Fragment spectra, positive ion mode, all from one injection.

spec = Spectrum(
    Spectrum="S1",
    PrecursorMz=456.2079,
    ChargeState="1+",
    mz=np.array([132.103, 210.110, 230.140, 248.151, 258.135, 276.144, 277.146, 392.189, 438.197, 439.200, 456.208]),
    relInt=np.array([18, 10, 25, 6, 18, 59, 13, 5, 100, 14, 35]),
    ion=["C6H14NO2+", "", "C11H20NO4+", "C11H22NO5+", "C12H20NO5+", "C12H22NO6+", "", "", "C18H32NO11+ (loss of H2O)", "", "C18H34NO12+ precursor"]
)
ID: C18H34NO12+; most likely C18H33NO12 as [M+H]+. No structure assigned. Retention 25 s.
Candidates for C18H33NO12 [M+H]+, with the chance of each: CC(C)CC(NCC1(O)OCC(O)C(OC2OC(CO)C(O)C(O)C2O)C1O)C(=O)O (30%); CC(C)CC(NCC1(O)OC(CO)C(OC2OC(CO)C(O)C(O)C2O)C1O)C(=O)O (20%); other (50%)

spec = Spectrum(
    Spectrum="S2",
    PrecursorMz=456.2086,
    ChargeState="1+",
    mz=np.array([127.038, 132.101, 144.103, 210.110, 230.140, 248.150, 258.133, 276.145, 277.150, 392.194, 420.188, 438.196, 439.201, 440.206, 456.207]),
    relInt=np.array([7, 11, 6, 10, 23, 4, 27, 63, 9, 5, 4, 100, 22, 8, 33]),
    ion=["", "C6H14NO2+", "C7H14NO2+", "", "C11H20NO4+", "C11H22NO5+", "C12H20NO5+", "C12H22NO6+", "", "C17H30NO9+ (loss of CH2O2 + H2O)", "C18H30NO10+ (loss of 2 H2O)", "C18H32NO11+ (loss of H2O)", "", "", "C18H34NO12+ precursor"]
)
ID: C18H34NO12+; most likely C18H33NO12 as [M+H]+. No structure assigned. Retention 26 s.
Candidates for C18H33NO12 [M+H]+, with the chance of each: CC(C)CC(NCC1(O)OCC(O)C(OC2OC(CO)C(O)C(O)C2O)C1O)C(=O)O (30%); CC(C)CC(NCC1(O)OC(CO)C(OC2OC(CO)C(O)C(O)C2O)C1O)C(=O)O (20%); other (50%)

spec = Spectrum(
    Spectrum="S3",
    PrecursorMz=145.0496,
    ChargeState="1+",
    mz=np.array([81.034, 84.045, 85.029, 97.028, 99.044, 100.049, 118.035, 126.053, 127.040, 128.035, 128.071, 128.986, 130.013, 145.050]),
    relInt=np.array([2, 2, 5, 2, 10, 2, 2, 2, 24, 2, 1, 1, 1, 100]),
    ion=["C5H5O+ (loss of CH2O2 + H2O)", "", "C4H5O2+ (loss of C2H4O2)", "C5H5O2+ (loss of CH4O2)", "C5H7O2+ (loss of CH2O2)", "", "", "", "C6H7O3+ (loss of H2O)", "", "", "", "", "C6H9O4+ precursor"]
)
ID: The ion is C6H9O4+. Retention 26 s.

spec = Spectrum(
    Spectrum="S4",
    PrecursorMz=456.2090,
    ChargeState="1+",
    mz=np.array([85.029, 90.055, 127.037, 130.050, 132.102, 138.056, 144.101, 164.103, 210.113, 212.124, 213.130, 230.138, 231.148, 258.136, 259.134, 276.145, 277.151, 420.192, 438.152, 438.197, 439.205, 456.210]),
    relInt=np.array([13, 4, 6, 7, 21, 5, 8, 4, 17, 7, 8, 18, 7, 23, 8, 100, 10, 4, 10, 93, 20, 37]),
    ion=["C4H5O2+", "C3H8NO2+", "", "C5H8NO3+", "C6H14NO2+", "C7H8NO2+", "C7H14NO2+", "", "C11H16NO3+", "", "", "C11H20NO4+", "", "C12H20NO5+", "C16H19O3+", "C12H22NO6+", "", "", "", "C18H32NO11+ (loss of H2O)", "", "C18H34NO12+ precursor"]
)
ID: C18H34NO12+; most likely C18H33NO12 as [M+H]+. No structure assigned. Retention 27 s.
Candidates for C18H33NO12 [M+H]+, with the chance of each: CC(C)CC(NCC1(O)OCC(O)C(OC2OC(CO)C(O)C(O)C2O)C1O)C(=O)O (30%); CC(C)CC(NCC1(O)OC(CO)C(OC2OC(CO)C(O)C(O)C2O)C1O)C(=O)O (20%); other (50%)

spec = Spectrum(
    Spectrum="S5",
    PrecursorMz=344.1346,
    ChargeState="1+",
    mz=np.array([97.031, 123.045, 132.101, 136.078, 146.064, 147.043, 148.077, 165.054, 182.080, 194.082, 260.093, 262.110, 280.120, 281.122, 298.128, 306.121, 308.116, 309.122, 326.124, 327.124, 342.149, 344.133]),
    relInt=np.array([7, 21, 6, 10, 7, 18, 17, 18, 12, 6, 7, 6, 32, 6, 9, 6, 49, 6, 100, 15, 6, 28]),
    ion=["", "C7H7O2+", "C6H14NO2+", "", "", "", "C9H10NO+", "C9H9O3+", "", "C10H12NO3+", "C14H14NO4+ (loss of CH8O4)", "C14H16NO4+ (loss of CH6O4)", "C14H18NO5+ (loss of CH2O2 + H2O)", "", "C14H20NO6+ (loss of CH2O2)", "C12H20NO8+ (loss of C3H2)", "C15H18NO6+ (loss of 2 H2O)", "", "C15H20NO7+ (loss of H2O)", "", "", "C15H22NO8+ precursor"]
)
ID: The ion is C15H22NO8+. Likely class: Carboxylic acids and derivatives. Retention 28 s.

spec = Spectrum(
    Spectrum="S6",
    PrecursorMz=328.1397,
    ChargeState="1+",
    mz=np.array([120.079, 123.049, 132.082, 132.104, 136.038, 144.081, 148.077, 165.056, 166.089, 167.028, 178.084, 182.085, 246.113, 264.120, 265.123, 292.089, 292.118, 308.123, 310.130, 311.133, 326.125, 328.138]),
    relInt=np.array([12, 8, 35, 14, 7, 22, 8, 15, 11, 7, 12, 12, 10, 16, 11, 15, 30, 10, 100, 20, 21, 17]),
    ion=["", "", "C9H10N+", "", "", "C10H10N+", "C9H10NO+", "C9H9O3+", "", "", "", "", "C14H16NO3+ (loss of CH6O4)", "", "", "", "C15H18NO5+ (loss of 2 H2O)", "", "C15H20NO6+ (loss of H2O)", "", "", "C15H22NO7+ precursor"]
)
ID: The ion is C15H22NO7+. Retention 31 s.

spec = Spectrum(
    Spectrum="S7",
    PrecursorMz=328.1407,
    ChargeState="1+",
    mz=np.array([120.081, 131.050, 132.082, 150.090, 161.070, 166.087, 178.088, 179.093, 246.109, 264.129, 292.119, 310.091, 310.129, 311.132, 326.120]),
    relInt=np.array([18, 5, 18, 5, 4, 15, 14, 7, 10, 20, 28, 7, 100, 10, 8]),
    ion=["C8H10N+", "C9H7O+", "C9H10N+", "", "", "C9H12NO2+", "C10H12NO2+", "", "", "", "C15H18NO5+ (loss of 2 H2O)", "", "C15H20NO6+ (loss of H2O)", "", ""]
)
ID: C15H22NO7+; most likely C15H21NO7 as [M+H]+. No structure assigned. Likely class: Carboxylic acids and derivatives. Retention 35 s.

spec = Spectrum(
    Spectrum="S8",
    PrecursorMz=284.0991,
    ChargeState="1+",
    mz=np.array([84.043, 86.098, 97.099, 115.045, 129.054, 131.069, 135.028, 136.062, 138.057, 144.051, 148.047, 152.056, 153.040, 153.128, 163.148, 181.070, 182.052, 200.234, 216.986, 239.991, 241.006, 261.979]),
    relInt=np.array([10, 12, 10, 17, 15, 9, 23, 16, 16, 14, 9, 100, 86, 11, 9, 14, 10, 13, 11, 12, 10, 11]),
    ion=["", "", "", "", "", "", "", "", "", "", "", "", "C5H5N4O2+", "", "", "", "", "", "", "", "", ""]
)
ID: C10H14N5O5+; most likely C10H13N5O5 as [M+H]+. No structure assigned. Likely class: Purine nucleosides. Retention 36 s.
Candidates for C10H13N5O5 [M+H]+, with the chance of each: Guanosine, Nc1nc2c(ncn2C2OC(CO)C(O)C2O)c(=O)[nH]1 (22%); 7-beta-Ribofuranosylguanine, Nc1nc2ncn(C3OC(CO)C(O)C3O)c2c(=O)[nH]1 (4%); Nc1nc2c(ncn2CC2OC(O)C(O)C2O)c(=O)[nH]1 (4%); other (70%)

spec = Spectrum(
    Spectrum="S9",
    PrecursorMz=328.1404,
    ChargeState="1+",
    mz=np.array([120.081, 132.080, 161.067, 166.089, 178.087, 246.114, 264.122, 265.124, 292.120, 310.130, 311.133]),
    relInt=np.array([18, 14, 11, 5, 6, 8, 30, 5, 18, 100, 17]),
    ion=["C8H10N+", "C9H10N+", "", "", "C10H12NO2+", "C14H16NO3+ (loss of CH6O4)", "C14H18NO4+ (loss of CH2O2 + H2O)", "", "C15H18NO5+ (loss of 2 H2O)", "C15H20NO6+ (loss of H2O)", ""]
)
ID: C15H22NO7+; most likely C15H21NO7 as [M+H]+. No structure assigned. Likely class: Carboxylic acids and derivatives. Retention 36 s.

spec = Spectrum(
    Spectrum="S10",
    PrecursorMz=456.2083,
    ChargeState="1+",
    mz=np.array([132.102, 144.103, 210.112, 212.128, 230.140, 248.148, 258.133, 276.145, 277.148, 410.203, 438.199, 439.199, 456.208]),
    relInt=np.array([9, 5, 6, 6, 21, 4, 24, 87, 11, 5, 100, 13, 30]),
    ion=["C6H14NO2+", "C7H14NO2+", "C11H16NO3+", "C11H18NO3+", "C11H20NO4+", "C11H22NO5+", "C12H20NO5+", "C12H22NO6+", "", "C17H32NO10+ (loss of CH2O2)", "C18H32NO11+ (loss of H2O)", "", "C18H34NO12+ precursor"]
)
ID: C18H34NO12+; most likely C18H33NO12 as [M+H]+. No structure assigned. Retention 40 s.
Candidates for C18H33NO12 [M+H]+, with the chance of each: CC(C)CC(NCC1(O)OCC(O)C(OC2OC(CO)C(O)C(O)C2O)C1O)C(=O)O (30%); CC(C)CC(NCC1(O)OC(CO)C(OC2OC(CO)C(O)C(O)C2O)C1O)C(=O)O (20%); other (50%)

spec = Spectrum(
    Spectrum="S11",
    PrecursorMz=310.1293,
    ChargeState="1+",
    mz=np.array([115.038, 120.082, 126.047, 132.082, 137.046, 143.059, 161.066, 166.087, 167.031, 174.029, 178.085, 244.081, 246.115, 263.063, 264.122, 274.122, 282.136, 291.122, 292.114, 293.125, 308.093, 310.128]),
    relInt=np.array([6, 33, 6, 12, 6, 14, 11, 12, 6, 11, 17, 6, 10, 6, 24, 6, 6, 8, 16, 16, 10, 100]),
    ion=["", "C8H10N+", "", "C9H10N+", "C4H9O5+", "", "", "C9H12NO2+", "", "", "", "C10H14NO6+ (loss of C5H6)", "C14H16NO3+ (loss of CH2O2 + H2O)", "", "C14H18NO4+ (loss of CH2O2)", "", "C14H20NO5+ (loss of CO)", "", "", "", "", "C15H20NO6+ precursor"]
)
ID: The ion is C15H20NO6+. Retention 43 s.

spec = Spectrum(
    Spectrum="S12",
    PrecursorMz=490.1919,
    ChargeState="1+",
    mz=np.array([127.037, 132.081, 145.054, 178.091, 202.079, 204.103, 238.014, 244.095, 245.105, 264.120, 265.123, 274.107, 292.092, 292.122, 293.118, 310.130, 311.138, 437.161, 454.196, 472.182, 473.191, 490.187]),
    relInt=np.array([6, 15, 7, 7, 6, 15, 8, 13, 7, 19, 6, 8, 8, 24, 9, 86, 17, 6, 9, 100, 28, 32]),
    ion=["", "C9H10N+", "", "", "", "C12H14NO2+", "", "", "", "", "", "", "", "", "C19H17O3+", "C15H20NO6+", "", "", "", "C21H30NO11+ (loss of H2O)", "", "C21H32NO12+ precursor"]
)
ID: C21H32NO12+; most likely C21H31NO12 as [M+H]+. No structure assigned. Retention 49 s.
Candidates for C21H31NO12 [M+H]+, with the chance of each: O=C(O)C(Cc1ccccc1)NCC1(O)OCC(O)C(OC2OC(CO)C(O)C(O)C2O)C1O (30%); O=C(O)C(Cc1ccccc1)NCC1(O)OC(CO)C(OC2OC(CO)C(O)C(O)C2O)C1O (in silico) (5%); other (65%)

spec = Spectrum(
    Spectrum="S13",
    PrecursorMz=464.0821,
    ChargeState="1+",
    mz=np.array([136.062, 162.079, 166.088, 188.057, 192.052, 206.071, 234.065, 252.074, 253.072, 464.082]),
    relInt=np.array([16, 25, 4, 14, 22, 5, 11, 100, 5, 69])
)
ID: Level 3: C14H18N5O11P | [M+H]+ | 2-[[9-[(2S,3S,4R,5R)-3,4-dihydroxy-5-(phosphonooxymethyl)oxolan-2-yl]purin-6-yl]amino]butanedioic acid or isomer | C(=O)(O)C(CC(=O)O)Nc1ncnc2c1ncn2C1OC(COP(=O)(O)O)C(O)C1O. Belongs to Nucleosides, nucleotides, and analogues > Purine nucleotides. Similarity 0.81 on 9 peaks. Retention 50 s.

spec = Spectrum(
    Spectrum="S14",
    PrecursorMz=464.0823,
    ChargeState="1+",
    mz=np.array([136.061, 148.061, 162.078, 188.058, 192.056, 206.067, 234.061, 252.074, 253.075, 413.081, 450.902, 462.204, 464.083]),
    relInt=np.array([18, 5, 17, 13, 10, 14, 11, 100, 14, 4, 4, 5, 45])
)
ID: [M+H]+ of C14H18N5O11P. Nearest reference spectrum 2-[[9-[(2S,3S,4R,5R)-3,4-dihydroxy-5-(phosphonooxymethyl)oxolan-2-yl]purin-6-yl]amino]butanedioic acid, C(OP(=O)(O)O)C1OC(n2cnc3c(NC(CC(=O)O)C(=O)O)ncnc32)C(O)C1O; the fit is partial, so an isomer is as likely. Class: Nucleosides, nucleotides, and analogues / Purine nucleotides. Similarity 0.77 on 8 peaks. Retention 51 s.

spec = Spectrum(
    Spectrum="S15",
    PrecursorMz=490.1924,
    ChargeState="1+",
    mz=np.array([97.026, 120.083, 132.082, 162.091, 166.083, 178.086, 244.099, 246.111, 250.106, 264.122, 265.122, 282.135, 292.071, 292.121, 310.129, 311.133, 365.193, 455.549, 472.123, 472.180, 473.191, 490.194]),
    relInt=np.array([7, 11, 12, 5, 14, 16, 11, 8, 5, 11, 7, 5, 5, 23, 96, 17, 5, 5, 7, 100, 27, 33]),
    ion=["", "", "C9H10N+", "C10H12NO+", "", "C10H12NO2+", "C14H14NO3+", "", "", "C14H18NO4+", "C18H17O2+", "C14H20NO5+", "", "C15H18NO5+", "C15H20NO6+", "", "", "", "", "C21H30NO11+ (loss of H2O)", "", "C21H32NO12+ precursor"]
)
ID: C21H32NO12+; most likely C21H31NO12 as [M+H]+. No structure assigned. Retention 51 s.
Candidates for C21H31NO12 [M+H]+, with the chance of each: O=C(O)C(Cc1ccccc1)NCC1(O)OCC(O)C(OC2OC(CO)C(O)C(O)C2O)C1O (30%); O=C(O)C(Cc1ccccc1)NCC1(O)OC(CO)C(OC2OC(CO)C(O)C(O)C2O)C1O (in silico) (5%); other (65%)

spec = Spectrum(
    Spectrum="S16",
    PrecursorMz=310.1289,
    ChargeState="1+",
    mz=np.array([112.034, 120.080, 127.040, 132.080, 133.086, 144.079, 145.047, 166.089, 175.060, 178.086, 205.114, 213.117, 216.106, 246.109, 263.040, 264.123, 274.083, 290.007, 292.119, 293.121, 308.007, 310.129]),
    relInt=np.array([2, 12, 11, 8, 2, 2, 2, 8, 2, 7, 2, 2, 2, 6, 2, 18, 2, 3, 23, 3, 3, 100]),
    ion=["", "C8H10N+", "C6H7O3+", "C9H10N+", "C6H13O3+", "", "", "", "C7H11O5+", "C10H12NO2+", "", "", "", "", "", "C14H18NO4+ (loss of CH2O2)", "", "", "C15H18NO5+ (loss of H2O)", "", "", "C15H20NO6+ precursor"]
)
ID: The ion is C15H20NO6+. Retention 57 s.

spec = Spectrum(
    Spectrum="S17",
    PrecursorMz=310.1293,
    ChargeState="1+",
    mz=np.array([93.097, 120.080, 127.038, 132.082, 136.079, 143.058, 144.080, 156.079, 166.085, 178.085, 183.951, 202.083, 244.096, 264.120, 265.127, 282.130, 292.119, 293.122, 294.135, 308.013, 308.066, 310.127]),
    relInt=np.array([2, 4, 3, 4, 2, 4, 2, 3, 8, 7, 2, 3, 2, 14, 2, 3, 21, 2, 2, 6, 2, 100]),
    ion=["", "C8H10N+", "", "C9H10N+", "", "", "", "", "", "C10H12NO2+", "", "", "C14H14NO3+ (loss of CH6O3)", "", "", "", "C15H18NO5+ (loss of H2O)", "", "", "", "", "C15H20NO6+ precursor"]
)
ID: The ion is C15H20NO6+. Retention 58 s.

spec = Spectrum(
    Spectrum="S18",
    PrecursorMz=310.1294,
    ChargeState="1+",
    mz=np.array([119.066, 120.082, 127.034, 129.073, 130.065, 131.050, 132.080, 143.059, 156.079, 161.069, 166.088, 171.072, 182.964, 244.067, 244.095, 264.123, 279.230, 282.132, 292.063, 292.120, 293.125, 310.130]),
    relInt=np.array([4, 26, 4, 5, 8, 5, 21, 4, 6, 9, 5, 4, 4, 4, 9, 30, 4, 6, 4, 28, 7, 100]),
    ion=["", "C8H10N+", "", "", "C9H8N+", "C9H7O+", "C9H10N+", "", "", "", "", "", "", "", "", "C14H18NO4+ (loss of CH2O2)", "", "", "", "C15H18NO5+ (loss of H2O)", "", "C15H20NO6+ precursor"]
)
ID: The ion is C15H20NO6+. Likely class: Carboxylic acids and derivatives. Retention 60 s.
Candidates for C15H21NO7 [M+H-H2O]+, with the chance of each: O=CC(NC(Cc1ccccc1)C(=O)O)C(O)C(O)C(O)CO (29%); other (71%)

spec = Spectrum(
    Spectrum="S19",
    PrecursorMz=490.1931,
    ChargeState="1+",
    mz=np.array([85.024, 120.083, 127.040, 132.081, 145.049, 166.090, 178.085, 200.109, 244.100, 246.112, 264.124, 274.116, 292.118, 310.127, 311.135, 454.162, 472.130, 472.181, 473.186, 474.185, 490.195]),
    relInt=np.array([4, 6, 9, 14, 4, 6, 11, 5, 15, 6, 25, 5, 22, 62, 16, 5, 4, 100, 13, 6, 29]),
    ion=["", "", "C6H7O3+", "C9H10N+", "C6H9O4+", "", "", "C13H14NO+", "", "C14H16NO3+", "C14H18NO4+", "C8H20NO9+", "C15H18NO5+", "", "C12H23O9+", "", "", "C21H30NO11+ (loss of H2O)", "", "", "C21H32NO12+ precursor"]
)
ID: C21H32NO12+; most likely C21H31NO12 as [M+H]+. No structure assigned. Retention 66 s.
Candidates for C21H31NO12 [M+H]+, with the chance of each: O=C(O)C(Cc1ccccc1)NCC1(O)OCC(O)C(OC2OC(CO)C(O)C(O)C2O)C1O (30%); O=C(O)C(Cc1ccccc1)NCC1(O)OC(CO)C(OC2OC(CO)C(O)C(O)C2O)C1O (in silico) (5%); other (65%)

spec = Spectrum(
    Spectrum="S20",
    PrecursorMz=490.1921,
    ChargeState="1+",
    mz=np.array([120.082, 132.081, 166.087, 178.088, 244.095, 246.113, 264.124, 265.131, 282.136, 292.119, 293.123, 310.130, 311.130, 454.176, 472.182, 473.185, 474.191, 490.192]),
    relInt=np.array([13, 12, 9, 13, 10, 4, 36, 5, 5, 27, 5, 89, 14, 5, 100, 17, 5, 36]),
    ion=["C8H10N+", "C9H10N+", "C9H12NO2+", "C10H12NO2+", "", "C14H16NO3+", "C14H18NO4+", "", "C14H20NO5+", "C15H18NO5+", "", "C15H20NO6+", "C19H19O4+", "", "C21H30NO11+ (loss of H2O)", "", "", "C21H32NO12+ precursor"]
)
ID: C21H32NO12+; most likely C21H31NO12 as [M+H]+. No structure assigned. Retention 68 s.
Candidates for C21H31NO12 [M+H]+, with the chance of each: O=C(O)C(Cc1ccccc1)NCC1(O)OCC(O)C(OC2OC(CO)C(O)C(O)C2O)C1O (30%); O=C(O)C(Cc1ccccc1)NCC1(O)OC(CO)C(OC2OC(CO)C(O)C(O)C2O)C1O (in silico) (5%); other (65%)

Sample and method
Sample origin: Mus musculus
Acquired on: Bruker impact HD (Q-TOF)
Material: maternal liver
Time: embryonic day 17.5
Data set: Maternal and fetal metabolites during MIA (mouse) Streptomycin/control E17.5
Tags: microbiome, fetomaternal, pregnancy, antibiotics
